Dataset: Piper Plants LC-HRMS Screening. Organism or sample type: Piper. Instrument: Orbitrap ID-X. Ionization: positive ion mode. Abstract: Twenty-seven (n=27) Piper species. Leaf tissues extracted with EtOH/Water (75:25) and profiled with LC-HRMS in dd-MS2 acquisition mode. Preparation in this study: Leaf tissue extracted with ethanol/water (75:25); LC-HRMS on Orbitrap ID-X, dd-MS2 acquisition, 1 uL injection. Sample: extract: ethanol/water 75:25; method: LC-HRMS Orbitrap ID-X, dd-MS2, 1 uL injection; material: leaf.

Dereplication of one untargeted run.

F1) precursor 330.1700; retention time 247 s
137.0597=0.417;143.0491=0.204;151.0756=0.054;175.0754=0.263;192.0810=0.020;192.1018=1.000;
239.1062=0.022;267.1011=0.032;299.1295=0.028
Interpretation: C19H23NO4, seen as [M+H]+. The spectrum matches Reticuline, COc1ccc(CC2c3cc(O)c(OC)cc3CCN2C)cc1O (MSI level 2). Belongs to Isoquinolines and derivatives.

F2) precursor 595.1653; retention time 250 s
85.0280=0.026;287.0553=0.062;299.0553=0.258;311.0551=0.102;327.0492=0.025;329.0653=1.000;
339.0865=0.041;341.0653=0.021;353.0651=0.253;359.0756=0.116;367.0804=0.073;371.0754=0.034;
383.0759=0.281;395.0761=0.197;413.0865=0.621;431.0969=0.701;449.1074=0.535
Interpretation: Main product ions: 431.0969 C21H19O10+, 329.0653 C17H13O7+. Ion formula C27H31O15+; adduct and structure open.

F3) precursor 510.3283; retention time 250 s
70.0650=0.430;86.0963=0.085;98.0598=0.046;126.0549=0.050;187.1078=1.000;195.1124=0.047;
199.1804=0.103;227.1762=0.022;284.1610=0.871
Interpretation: Fragments: 284.1610 C13H22N3O4+, 199.1804 C11H23N2O+, 187.1078 C8H15N2O3+, 70.0650 C4H8N+. Likely formula C25H43N5O6 ([M+H]+, ion C25H44N5O6+). Likely class: Polypeptides.
Candidates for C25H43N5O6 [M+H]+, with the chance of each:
  0.04 CCC(C)C(N)C(=O)NC(C(=O)N1CCCC1C(=O)N1CCCC1C(=O)NC(C)C(=O)O)C(C)CC (in silico)
  0.04 CC(C)CC(N)C(=O)NC(CC(C)C)C(=O)N1CCCC1C(=O)N1CCCC1C(=O)NC(C)C(=O)O (in silico)
  0.04 CCC(C)C(NC(=O)C(N)CC(C)C)C(=O)N1CCCC1C(=O)N1CCCC1C(=O)NC(C)C(=O)O (in silico)
  0.88 not listed

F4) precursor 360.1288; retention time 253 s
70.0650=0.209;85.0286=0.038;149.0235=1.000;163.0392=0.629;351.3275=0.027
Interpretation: Assigned ions: 163.0392 C9H7O3+, 149.0235 C8H5O3+. Ion formula C15H22NO9+; adduct and structure open.

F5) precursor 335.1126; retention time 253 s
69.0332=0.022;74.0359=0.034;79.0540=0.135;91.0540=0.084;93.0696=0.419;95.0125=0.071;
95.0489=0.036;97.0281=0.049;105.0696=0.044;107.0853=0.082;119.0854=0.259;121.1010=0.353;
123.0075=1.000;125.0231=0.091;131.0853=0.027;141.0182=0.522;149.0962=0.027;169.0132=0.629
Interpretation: Ion formula probably C17H19O7+.

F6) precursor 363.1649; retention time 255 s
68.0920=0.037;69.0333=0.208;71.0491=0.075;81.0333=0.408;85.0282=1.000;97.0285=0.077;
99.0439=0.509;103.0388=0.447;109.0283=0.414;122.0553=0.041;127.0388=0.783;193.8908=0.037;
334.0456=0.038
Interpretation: Fragments: 127.0388 C6H7O3+, 85.0282 C4H5O2+. Ion formula C16H27O9+; adduct and structure open.

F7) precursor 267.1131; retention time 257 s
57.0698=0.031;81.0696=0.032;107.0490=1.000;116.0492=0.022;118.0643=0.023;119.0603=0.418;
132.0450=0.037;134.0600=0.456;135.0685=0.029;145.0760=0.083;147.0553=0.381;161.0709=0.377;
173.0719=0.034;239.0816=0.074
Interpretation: Peaks explained: 147.0553 C8H7N2O+, 134.0600 C8H8NO+, 119.0603 C7H7N2+, 107.0490 C7H7O+. Ion formula probably C16H15N2O2+.

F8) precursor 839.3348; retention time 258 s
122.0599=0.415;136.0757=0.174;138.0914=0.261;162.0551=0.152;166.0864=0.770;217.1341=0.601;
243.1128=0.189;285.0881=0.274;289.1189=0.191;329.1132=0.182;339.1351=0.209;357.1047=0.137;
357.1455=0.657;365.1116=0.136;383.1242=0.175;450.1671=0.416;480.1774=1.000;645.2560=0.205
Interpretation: Fragments: 217.1341 C13H17N2O+, 166.0864 C9H12NO2+, 122.0599 C7H8NO+. Likely formula C41H50N4O15 ([M+H]+, ion C41H51N4O15+). Likely class: Tetrapyrroles and derivatives.
Candidates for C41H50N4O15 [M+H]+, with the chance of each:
  0.11 Ep-PxB-2, COC(=O)C1C(=O)c2c([nH]c(Cc3[nH]c(C=O)c(C)c3CCOC3OC(CO)C(O)C(O)C3O)c2C)C1c1[nH]c(C=C2NC(=O)C(C(O)CO)=C2C)c(C)c1CCC(=O)O
  0.89 not listed
